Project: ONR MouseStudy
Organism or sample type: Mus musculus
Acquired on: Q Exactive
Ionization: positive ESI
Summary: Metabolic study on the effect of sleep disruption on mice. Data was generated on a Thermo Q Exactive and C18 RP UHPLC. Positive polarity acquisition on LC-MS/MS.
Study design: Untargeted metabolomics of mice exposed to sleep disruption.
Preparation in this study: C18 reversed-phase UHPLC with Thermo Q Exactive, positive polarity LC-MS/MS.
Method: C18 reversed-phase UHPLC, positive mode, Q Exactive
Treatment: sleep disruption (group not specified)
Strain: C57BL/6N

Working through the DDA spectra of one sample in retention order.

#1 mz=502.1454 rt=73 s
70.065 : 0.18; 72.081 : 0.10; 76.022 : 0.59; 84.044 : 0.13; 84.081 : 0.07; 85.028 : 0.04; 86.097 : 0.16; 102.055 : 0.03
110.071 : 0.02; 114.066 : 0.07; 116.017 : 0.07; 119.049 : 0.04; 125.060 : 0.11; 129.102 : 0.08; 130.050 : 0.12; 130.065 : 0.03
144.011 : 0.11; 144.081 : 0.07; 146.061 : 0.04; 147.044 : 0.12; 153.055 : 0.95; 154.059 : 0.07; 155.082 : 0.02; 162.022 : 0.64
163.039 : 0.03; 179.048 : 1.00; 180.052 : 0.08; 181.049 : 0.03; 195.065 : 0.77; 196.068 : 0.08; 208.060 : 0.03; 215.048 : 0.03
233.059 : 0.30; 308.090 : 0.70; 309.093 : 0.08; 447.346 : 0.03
Ion C20H28N3O10S+, likely [M+H]+ of C20H27N3O10S; structure open. Likely class: Carboxylic acids and derivatives.
Assigned peaks: 70.065 C4H8N+; 72.081 C4H10N+; 76.022 C2H6NS+; 84.044 C4H6NO+; 84.081 C5H10N+; 86.097 C5H12N+; 114.066 C4H8N3O+; 116.017 C4H6NOS+; 125.060 C7H9O2+; 129.102 C6H13N2O+; 130.050 C5H8NO3+; 144.011 C5H6NO2S+; 144.081 C10H10N+; 147.044 C9H7O2+; 153.055 C8H9O3+; 162.022 C5H8NO3S+; 195.065 C10H11O4+

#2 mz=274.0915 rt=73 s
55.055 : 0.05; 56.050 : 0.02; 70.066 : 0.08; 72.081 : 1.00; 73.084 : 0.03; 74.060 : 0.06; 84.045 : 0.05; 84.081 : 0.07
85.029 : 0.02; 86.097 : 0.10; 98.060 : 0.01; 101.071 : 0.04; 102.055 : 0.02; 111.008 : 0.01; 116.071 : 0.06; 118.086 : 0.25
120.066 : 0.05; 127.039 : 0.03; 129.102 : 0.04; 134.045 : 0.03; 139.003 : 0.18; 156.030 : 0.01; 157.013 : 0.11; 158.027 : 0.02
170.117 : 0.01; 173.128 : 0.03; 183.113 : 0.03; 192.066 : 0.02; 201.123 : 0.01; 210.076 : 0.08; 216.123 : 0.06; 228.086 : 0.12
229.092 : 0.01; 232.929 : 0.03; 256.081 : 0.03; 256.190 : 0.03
Ion C11H16NO7+, likely [M+H]+ of C11H15NO7; structure open. Likely class: Carboxylic acids and derivatives.
Assigned peaks: 55.055 C4H7+; 70.066 C4H8N+; 72.081 C4H10N+; 74.060 C3H8NO+; 84.045 C4H6NO+; 84.081 C5H10N+; 86.097 C5H12N+; 116.071 C5H10NO2+; 118.086 C5H12NO2+; 120.066 C4H10NO3+; 157.013 C6H5O5+; 210.076 C10H12NO4+ (CH2O2 + H2O lost); 228.086 C10H14NO5+ (CH2O2 lost)
Structure candidates for C11H15NO7 [M+H]+, most likely first: CC(C)C(NC(=O)CC(=CC(=O)O)C(=O)O)C(=O)O (in silico) (0.21); something else (0.79)

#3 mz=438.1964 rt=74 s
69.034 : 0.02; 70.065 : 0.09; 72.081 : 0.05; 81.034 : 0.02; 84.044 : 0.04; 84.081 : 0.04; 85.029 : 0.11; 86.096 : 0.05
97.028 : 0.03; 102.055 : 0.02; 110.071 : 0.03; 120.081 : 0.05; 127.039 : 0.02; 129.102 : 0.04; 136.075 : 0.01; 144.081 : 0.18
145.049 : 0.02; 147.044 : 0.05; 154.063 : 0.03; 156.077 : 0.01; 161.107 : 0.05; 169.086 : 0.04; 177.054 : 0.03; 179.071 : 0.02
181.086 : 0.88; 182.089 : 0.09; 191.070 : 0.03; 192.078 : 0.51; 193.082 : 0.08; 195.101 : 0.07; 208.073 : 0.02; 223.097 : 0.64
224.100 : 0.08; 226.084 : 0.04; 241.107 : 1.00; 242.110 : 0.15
Ion C18H32NO11+, likely [M+NH4]+ of C18H28O11; structure open.
Assigned peaks: 85.029 C4H5O2+; 147.044 C9H7O2+; 169.086 C9H13O3+; 181.086 C10H13O3+; 192.078 C11H12O3+•; 195.101 C11H15O3+; 223.097 C12H15O4+; 241.107 C12H17O5+

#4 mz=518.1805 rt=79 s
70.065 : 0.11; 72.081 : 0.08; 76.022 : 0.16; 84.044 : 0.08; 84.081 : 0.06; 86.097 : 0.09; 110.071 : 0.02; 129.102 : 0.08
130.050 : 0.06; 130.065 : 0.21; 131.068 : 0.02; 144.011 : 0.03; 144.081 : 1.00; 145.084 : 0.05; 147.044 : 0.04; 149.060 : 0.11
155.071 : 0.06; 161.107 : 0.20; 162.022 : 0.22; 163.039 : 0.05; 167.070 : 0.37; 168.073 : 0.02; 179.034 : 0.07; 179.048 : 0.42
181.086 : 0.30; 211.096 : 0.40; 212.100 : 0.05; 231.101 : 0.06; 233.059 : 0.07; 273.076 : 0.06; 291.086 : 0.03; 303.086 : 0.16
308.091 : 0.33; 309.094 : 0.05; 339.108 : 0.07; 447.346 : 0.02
Ion C21H32N3O10S+, likely [M+H]+ of C21H31N3O10S; structure open. Likely class: Carboxylic acids and derivatives.
Assigned peaks: 70.065 C4H8N+; 72.081 C4H10N+; 76.022 C2H6NS+; 84.044 C4H6NO+; 84.081 C5H10N+; 86.097 C5H12N+; 129.102 C6H13N2O+; 130.050 C5H8NO3+; 130.065 C9H8N+; 144.081 C10H10N+; 147.044 C9H7O2+; 149.060 C9H9O2+; 155.071 C8H11O3+; 161.107 C10H13N2+; 162.022 C5H8NO3S+; 163.039 C9H7O3+; 167.070 C9H11O3+; 179.034 C9H7O4+; 181.086 C10H13O3+; 211.096 C11H15O4+; 231.101 C14H15O3+; 339.108 C16H19O8+
Structure candidates for C21H31N3O10S [M+H]+, most likely first: COc1cc(C(CCO)SCC(NC(=O)CCC(N)C(=O)O)C(=O)NCC(=O)O)cc(OC)c1O (in silico) (0.16); COc1cc(C(SCC(NC(=O)CCC(N)C(=O)O)C(=O)NCC(=O)O)C(C)O)cc(OC)c1O (in silico) (0.03); something else (0.81)

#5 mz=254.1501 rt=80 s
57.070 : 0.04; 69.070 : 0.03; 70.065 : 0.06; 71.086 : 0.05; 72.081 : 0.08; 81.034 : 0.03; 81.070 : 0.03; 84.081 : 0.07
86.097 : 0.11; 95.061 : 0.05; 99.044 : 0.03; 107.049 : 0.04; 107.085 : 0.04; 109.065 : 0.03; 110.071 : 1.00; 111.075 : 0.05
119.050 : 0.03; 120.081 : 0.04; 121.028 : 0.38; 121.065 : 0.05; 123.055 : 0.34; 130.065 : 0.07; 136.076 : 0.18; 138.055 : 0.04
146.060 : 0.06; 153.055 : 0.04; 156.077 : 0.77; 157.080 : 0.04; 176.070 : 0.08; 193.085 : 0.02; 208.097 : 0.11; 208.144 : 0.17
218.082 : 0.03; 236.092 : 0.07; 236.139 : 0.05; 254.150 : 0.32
C12H19N3O3, [M+H]+, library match (level 2). SMILES CCCCCC(=O)NC(Cc1c[nH]cn1)C(=O)O.
Assigned peaks: 57.070 C4H9+ (piece *CCCC); 70.065 C4H8N+; 71.086 C5H11+ (piece *CCCCC); 72.081 C4H10N+; 81.070 C6H9+; 84.081 C5H10N+; 86.097 C5H12N+; 95.061 C5H7N2+; 107.049 C7H7O+; 107.085 C8H11+; 109.065 C7H9O+; 110.071 C5H8N3+ histidine immonium; 120.081 C8H10N+; 121.028 C7H5O2+; 121.065 C8H9O+; 123.055 C6H7N2O+; 130.065 C9H8N+; 136.076 C8H10NO+; 138.055 C7H8NO2+; 146.060 C9H8NO+; 153.055 C8H9O3+; 156.077 C6H10N3O2+ (piece *NC(Cc1c[nH]cn1)C(=O)O); 176.070 C10H10NO2+ (C2H10N2O lost); 208.097 C11H14NO3+ (CH6N2 lost); 208.144 C11H18N3O+ (CH2O2 lost); 236.139 C12H18N3O2+ (H2O lost); 254.150 C12H20N3O3+ precursor

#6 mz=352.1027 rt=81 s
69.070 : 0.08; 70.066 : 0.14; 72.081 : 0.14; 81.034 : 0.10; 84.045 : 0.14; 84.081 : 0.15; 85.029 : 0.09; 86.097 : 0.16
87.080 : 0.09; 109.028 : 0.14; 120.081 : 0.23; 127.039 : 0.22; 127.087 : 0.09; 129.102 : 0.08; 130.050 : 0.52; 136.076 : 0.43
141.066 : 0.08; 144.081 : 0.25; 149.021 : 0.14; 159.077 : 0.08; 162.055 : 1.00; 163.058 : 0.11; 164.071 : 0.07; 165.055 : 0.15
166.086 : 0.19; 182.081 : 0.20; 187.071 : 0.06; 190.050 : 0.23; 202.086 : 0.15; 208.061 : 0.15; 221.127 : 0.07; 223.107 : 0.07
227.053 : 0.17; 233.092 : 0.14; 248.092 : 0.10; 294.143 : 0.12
Ion formula C16H18NO8+; adduct and structure open. Another ion of the same compound would help confirm this.
Assigned peaks: 69.070 C5H9+; 70.066 C4H8N+; 72.081 C4H10N+; 81.034 C5H5O+; 84.045 C4H6NO+; 84.081 C5H10N+; 85.029 C4H5O2+; 86.097 C5H12N+; 87.080 C5H11O+; 109.028 C6H5O2+; 120.081 C8H10N+; 127.039 C6H7O3+; 130.050 C5H8NO3+; 136.076 C8H10NO+; 144.081 C10H10N+; 162.055 C9H8NO2+; 164.071 C9H10NO2+; 165.055 C9H9O3+; 166.086 C9H12NO2+; 182.081 C9H12NO3+; 190.050 C10H8NO3+; 202.086 C12H12NO2+; 208.061 C10H10NO4+; 248.092 C13H14NO4+

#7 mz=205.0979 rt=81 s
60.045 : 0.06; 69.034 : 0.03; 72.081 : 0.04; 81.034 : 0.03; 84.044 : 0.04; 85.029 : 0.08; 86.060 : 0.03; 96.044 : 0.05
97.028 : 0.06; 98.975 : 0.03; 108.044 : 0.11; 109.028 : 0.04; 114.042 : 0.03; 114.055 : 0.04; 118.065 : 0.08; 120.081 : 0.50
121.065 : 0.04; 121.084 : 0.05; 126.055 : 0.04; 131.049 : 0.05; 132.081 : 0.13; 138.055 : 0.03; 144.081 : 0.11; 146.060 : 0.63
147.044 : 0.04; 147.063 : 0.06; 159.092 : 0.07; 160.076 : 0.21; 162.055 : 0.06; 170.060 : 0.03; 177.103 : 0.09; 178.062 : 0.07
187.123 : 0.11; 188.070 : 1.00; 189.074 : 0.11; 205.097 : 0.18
Ion formula C11H13N2O2+; adduct and structure open.
Assigned peaks: 60.045 C2H6NO+; 84.044 C4H6NO+; 85.029 C4H5O2+; 96.044 C5H6NO+; 97.028 C5H5O2+; 108.044 C6H6NO+ (C5H7NO lost); 109.028 C6H5O2+ (C5H8N2 lost); 118.065 C8H8N+ (C3H5NO2 lost); 120.081 C8H10N+ (C3H3NO2 lost); 126.055 C6H8NO2+ (C5H5N lost); 131.049 C9H7O+ (C2H6N2O lost); 132.081 C9H10N+ (C2H3NO2 lost); 144.081 C10H10N+ (CH3NO2 lost); 146.060 C9H8NO+ (C2H5NO lost); 147.044 C9H7O2+ (C2H6N2 lost); 159.092 C10H11N2+ (CH2O2 lost); 160.076 C10H10NO+ (CH3NO lost); 162.055 C9H8NO2+ (C2H5N lost); 177.103 C10H13N2O+ (CO lost); 188.070 C11H10NO2+ (NH3 lost); 205.097 C11H13N2O2+ precursor
Structure candidates for C11H12N2O2 [M+H]+, most likely first: O=C1CNC(=O)C(Cc2ccccc2)N1 (0.10); something else (0.90)

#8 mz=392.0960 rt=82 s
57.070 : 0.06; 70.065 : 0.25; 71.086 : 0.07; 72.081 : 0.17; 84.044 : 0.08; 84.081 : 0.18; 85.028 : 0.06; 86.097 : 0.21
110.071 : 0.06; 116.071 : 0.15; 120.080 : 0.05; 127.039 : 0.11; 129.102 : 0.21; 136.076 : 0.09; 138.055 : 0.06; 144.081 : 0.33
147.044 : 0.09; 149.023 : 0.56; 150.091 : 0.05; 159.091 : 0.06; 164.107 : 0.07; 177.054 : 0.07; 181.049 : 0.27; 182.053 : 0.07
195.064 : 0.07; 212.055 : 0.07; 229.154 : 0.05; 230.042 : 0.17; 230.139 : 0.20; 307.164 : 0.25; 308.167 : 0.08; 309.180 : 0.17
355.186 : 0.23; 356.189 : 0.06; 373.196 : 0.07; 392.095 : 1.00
Ion C16H19NNaO9+, likely [M+Na]+ of C16H19NO9; structure open. Another ion of the same compound would help confirm this.
Assigned peaks: 57.070 C4H9+; 70.065 C4H8N+; 71.086 C5H11+; 72.081 C4H10N+; 84.044 C4H6NO+; 84.081 C5H10N+; 85.028 C4H5O2+; 86.097 C5H12N+; 116.071 C5H10NO2+; 120.080 C8H10N+; 127.039 C6H7O3+; 136.076 C8H10NO+; 138.055 C7H8NO2+; 144.081 C10H10N+; 147.044 C9H7O2+; 149.023 C8H5O3+; 150.091 C9H12NO+; 164.107 C10H14NO+; 177.054 C10H9O3+; 181.049 C9H9O4+; 195.064 C10H11O4+; 212.055 C9H10NO5+; 230.042 C10H9NNaO4+; 392.095 C16H19NNaO9+ precursor

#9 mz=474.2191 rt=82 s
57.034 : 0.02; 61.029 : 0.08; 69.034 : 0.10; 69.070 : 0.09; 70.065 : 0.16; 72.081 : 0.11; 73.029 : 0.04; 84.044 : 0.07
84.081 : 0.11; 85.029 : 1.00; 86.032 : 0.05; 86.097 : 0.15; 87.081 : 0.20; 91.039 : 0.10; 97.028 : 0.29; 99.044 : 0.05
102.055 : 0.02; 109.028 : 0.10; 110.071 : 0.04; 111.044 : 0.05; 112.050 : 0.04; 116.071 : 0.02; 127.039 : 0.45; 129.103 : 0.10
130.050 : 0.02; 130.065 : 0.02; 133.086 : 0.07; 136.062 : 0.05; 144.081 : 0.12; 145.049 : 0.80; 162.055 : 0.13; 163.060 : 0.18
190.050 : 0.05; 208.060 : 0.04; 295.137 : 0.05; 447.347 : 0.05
Ion C18H36NO13+, likely [M+NH4]+ of C18H32O13; structure open. Likely class: Fatty Acyls.
Assigned peaks: 61.029 C2H5O2+; 69.034 C4H5O+; 69.070 C5H9+; 85.029 C4H5O2+; 87.081 C5H11O+; 91.039 C3H7O3+; 97.028 C5H5O2+; 99.044 C5H7O2+; 109.028 C6H5O2+; 111.044 C6H7O2+; 127.039 C6H7O3+; 133.086 C6H13O3+; 145.049 C6H9O4+; 162.055 C9H8NO2+; 163.060 C6H11O5+; 190.050 C10H8NO3+; 295.137 C12H23O8+

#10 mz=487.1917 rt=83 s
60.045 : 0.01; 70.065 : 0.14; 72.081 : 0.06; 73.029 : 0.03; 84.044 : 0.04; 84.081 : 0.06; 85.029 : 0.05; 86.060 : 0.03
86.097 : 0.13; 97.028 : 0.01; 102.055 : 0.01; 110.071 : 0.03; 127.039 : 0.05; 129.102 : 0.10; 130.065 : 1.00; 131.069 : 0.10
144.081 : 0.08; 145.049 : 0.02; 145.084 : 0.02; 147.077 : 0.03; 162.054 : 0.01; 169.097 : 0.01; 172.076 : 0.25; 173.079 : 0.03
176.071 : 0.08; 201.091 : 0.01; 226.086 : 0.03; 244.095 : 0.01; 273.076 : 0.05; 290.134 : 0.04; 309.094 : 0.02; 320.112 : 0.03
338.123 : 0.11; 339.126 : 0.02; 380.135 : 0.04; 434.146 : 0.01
Ion C21H31N2O11+, likely [M+NH4]+ of C21H27NO11; structure open.
Assigned peaks: 70.065 C4H8N+; 72.081 C4H10N+; 84.044 C4H6NO+; 84.081 C5H10N+; 85.029 C4H5O2+; 86.097 C5H12N+; 127.039 C6H7O3+; 129.102 C6H13N2O+; 130.065 C9H8N+; 144.081 C10H10N+; 172.076 C11H10NO+; 176.071 C10H10NO2+; 338.123 C16H20NO7+

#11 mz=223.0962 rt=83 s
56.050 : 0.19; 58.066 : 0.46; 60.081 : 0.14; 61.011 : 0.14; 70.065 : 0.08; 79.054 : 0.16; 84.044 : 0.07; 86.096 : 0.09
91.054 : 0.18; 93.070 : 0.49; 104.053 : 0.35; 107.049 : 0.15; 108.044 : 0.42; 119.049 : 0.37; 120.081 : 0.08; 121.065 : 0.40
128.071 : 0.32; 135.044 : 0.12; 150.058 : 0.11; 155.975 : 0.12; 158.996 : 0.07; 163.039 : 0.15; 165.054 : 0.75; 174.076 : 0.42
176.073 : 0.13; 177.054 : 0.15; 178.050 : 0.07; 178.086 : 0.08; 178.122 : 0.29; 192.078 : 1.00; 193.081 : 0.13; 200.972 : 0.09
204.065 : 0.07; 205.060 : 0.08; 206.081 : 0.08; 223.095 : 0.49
Ion formula C12H15O4+; adduct and structure open.
Assigned peaks: 79.054 C6H7+; 91.054 C7H7+; 93.070 C7H9+; 107.049 C7H7O+; 119.049 C8H7O+; 121.065 C8H9O+; 135.044 C8H7O2+ (C4H8O2 lost); 163.039 C9H7O3+ (C3H8O lost); 165.054 C9H9O3+ (C3H6O lost); 177.054 C10H9O3+ (C2H6O lost); 192.078 C11H12O3+•; 223.095 C12H15O4+ precursor

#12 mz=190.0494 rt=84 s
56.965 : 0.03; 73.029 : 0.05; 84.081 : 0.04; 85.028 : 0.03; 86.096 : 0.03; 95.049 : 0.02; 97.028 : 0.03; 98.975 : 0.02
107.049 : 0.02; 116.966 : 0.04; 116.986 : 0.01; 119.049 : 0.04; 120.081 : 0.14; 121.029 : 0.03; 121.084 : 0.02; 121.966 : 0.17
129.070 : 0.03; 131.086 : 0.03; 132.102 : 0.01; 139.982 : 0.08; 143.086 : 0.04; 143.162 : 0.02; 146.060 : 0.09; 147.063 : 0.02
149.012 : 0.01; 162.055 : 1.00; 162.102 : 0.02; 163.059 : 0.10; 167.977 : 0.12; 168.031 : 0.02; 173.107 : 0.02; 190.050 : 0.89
Ion formula C10H8NO3+; adduct and structure open. Possibly formed in the source.
Assigned peaks: 119.049 C8H7O+ (C2HNO2 lost); 146.060 C9H8NO+ (CO2 lost); 162.055 C9H8NO2+ (CO lost); 190.050 C10H8NO3+ precursor
